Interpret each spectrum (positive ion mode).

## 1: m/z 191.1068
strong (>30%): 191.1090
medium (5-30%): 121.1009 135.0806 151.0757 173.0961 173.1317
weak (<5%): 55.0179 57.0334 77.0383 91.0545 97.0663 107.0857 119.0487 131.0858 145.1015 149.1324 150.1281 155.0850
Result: Not annotated.

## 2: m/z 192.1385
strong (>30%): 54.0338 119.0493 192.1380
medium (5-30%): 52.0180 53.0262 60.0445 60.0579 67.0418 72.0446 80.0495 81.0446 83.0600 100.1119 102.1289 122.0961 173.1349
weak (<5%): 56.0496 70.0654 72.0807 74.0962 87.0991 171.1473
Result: Ion C12H18NO+, likely [M+H]+ of C12H17NO; structure open.
Peak formulas, by exact mass: 52.0180 C3H2N+; 54.0338 C3H4N+; 56.0496 C3H6N+; 60.0445 C2H6NO+; 70.0654 C4H8N+; 72.0446 C3H6NO+; 72.0807 C4H10N+; 74.0962 C4H12N+; 80.0495 C5H6N+; 100.1119 C6H14N+ loss of C6H4O; 119.0493 C8H7O+ loss of C4H11N; 122.0961 C8H12N+ loss of C4H6O; 192.1380 precursor
Structure candidates for C12H17NO [M+H]+, most likely first: DEET, CCN(CC)C(=O)c1cccc(C)c1 0.35; N,N-diethyl-4-methylbenzamide, CCN(CC)C(=O)c1ccc(C)cc1 0.07; not listed 0.58

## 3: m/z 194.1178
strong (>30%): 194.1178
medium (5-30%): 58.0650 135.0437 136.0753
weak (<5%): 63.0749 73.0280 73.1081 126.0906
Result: Ion C11H16NO2+, likely [M+H]+ of C11H15NO2; structure open.
Peak formulas, by exact mass: 58.0650 C3H8N+; 73.0280 C3H5O2+; 126.0906 C7H12NO+ loss of C4H4O; 135.0437 C8H7O2+ loss of C3H9N; 136.0753 C8H10NO+ loss of C3H6O; 194.1178 precursor
Structure candidates for C11H15NO2 [M+H]+, most likely first: 1,3-Benzodioxolylbutanamine, CCC(N)Cc1ccc2c(c1)OCO2 0.20; CNC(C)Cc1cccc(C(=O)O)c1 (in silico) 0.03; 3-[[ethyl(methyl)amino]methyl]benzoic acid, CCN(C)Cc1cccc(C(=O)O)c1 0.03; not listed 0.74

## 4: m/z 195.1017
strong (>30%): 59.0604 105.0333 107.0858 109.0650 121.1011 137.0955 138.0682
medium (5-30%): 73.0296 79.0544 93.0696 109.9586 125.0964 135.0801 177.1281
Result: Ion C11H15O3+, likely [M+H]+ of C11H14O3; structure open.
Peak formulas, by exact mass: 79.0544 C6H7+; 93.0696 C7H9+; 105.0333 C7H5O+ loss of C4H10O2; 107.0858 C8H11+ loss of C3H4O3; 109.0650 C7H9O+ loss of C4H6O2; 121.1011 C9H13+ loss of C2H2O3; 125.0964 C8H13O+ loss of C3H2O2; 135.0801 C9H11O+ loss of C2H4O2; 137.0955 C9H13O+ loss of C2H2O2; 138.0682 C8H10O2+•

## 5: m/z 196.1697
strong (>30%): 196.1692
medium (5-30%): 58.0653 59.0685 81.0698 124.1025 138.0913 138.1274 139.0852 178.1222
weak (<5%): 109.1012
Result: The ion is C12H22NO+.
Peak formulas, by exact mass: 58.0653 C3H8N+; 81.0698 C6H9+; 109.1012 C8H13+ loss of C4H9NO; 138.0913 C8H12NO+ loss of C4H10; 138.1274 C9H16N+ loss of C3H6O; 196.1692 precursor
Structure candidates for C12H21NO [M+H]+, most likely first: Calyxamine B, CC(=O)C=C1CC(C)(C)NC(C)(C)C1 0.11; CCC(=O)C1CC2CCCCC2N1C 0.03; C1CC2CCCN(CCC3CO3)C2C1 0.03; not listed 0.83

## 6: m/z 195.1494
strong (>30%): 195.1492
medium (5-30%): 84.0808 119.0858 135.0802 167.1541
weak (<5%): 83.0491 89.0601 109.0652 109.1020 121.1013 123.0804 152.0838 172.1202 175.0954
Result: The ion is C11H19N2O+.
Peak formulas, by exact mass: 83.0491 C5H7O+; 84.0808 C5H10N+; 109.0652 C7H9O+ loss of C4H10N2; 109.1020 C8H13+ loss of C3H6N2O; 119.0858 C9H11+ loss of C2H8N2O; 121.1013 C9H13+ loss of C2H6N2O; 123.0804 C8H11O+ loss of C3H8N2; 135.0802 C9H11O+ loss of C2H8N2; 167.1541 C10H19N2+ loss of CO; 195.1492 precursor

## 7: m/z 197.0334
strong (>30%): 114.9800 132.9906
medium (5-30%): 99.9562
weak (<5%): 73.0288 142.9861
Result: Unknown.

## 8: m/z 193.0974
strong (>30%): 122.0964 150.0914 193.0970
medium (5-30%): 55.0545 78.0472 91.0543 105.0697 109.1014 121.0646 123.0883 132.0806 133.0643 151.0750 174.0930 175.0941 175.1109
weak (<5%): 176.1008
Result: The ion is C10H13N2O2+. Class: Diazines.
Peak formulas, by exact mass: 55.0545 C4H7+; 91.0543 C7H7+; 105.0697 C8H9+ loss of C2H4N2O2; 109.1014 C8H13+ loss of C2N2O2; 121.0646 C8H9O+ loss of C2H4N2O; 122.0964 C8H12N+ loss of C2HNO2; 132.0806 C9H10N+ loss of CH3NO2; 133.0643 C9H9O+ loss of CH4N2O; 150.0914 C9H12NO+ loss of HNCO; 151.0750 C9H11O2+ loss of CH2N2; 193.0970 precursor
Structure candidates for C10H14N2O3 [M+H-H2O]+, most likely first: Aprobarbital, C=CCC1(C(C)C)C(=O)NC(=O)NC1=O 0.30; not listed 0.70

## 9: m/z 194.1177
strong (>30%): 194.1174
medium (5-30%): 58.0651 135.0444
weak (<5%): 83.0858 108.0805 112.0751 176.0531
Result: Ion C11H16NO2+, likely [M+H]+ of C11H15NO2; structure open.
Peak formulas, by exact mass: 58.0651 C3H8N+; 83.0858 C6H11+; 108.0805 C7H10N+ loss of C4H6O2; 112.0751 C6H10NO+ loss of C5H6O; 135.0444 C8H7O2+ loss of C3H9N; 194.1174 precursor

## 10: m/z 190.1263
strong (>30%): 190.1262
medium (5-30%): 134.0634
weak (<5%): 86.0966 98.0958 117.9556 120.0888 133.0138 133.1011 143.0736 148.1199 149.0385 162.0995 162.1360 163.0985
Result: Ion C9H20NOS+, likely [M+H]+ of C9H19NOS; structure open.
Peak formulas, by exact mass: 86.0966 C5H12N+; 98.0958 C6H12N+ loss of C3H8OS; 134.0634 C5H12NOS+ loss of C4H8; 190.1262 precursor
Structure candidates for C9H19NOS [M+H]+, most likely first: EPTC, CCCN(CCC)C(=O)SCC 0.13; (NE)-2-methyl-N-(3-methylbutylidene)propane-2-sulfinamide, CC(C)CC=NS(=O)C(C)(C)C 0.03; not listed 0.84

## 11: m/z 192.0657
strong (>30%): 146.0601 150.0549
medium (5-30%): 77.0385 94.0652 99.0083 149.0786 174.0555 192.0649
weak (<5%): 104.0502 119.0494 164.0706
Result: Ion C10H10NO3+, likely [M+H]+ of C10H9NO3; structure open.
Peak formulas, by exact mass: 77.0385 C6H5+; 94.0652 C6H8N+ loss of C4H2O3; 99.0083 C4H3O3+ loss of C6H7N; 104.0502 C7H6N+ loss of C3H4O3; 119.0494 C8H7O+ loss of C2H3NO2; 146.0601 C9H8NO+ loss of CH2O2; 150.0549 C8H8NO2+ loss of C2H2O; 164.0706 C9H10NO2+ loss of CO; 174.0555 C10H8NO2+ loss of H2O; 192.0649 precursor

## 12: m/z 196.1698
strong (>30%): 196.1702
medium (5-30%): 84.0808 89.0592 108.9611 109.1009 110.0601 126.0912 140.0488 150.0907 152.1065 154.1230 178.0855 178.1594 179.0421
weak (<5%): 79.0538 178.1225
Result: The ion is C12H22NO+.
Peak formulas, by exact mass: 79.0538 C6H7+; 84.0808 C5H10N+; 109.1009 C8H13+ loss of C4H9NO; 110.0601 C6H8NO+ loss of C6H14; 126.0912 C7H12NO+ loss of C5H10; 152.1065 C9H14NO+ loss of C3H8; 154.1230 C9H16NO+ loss of C3H6; 178.1594 C12H20N+ loss of H2O; 196.1702 precursor
Structure candidates for C12H21NO [M+H]+, most likely first: 5-Ethyl-2-hexyl-4-methyloxazole, CCCCCCc1nc(C)c(CC)o1 0.10; not listed 0.90
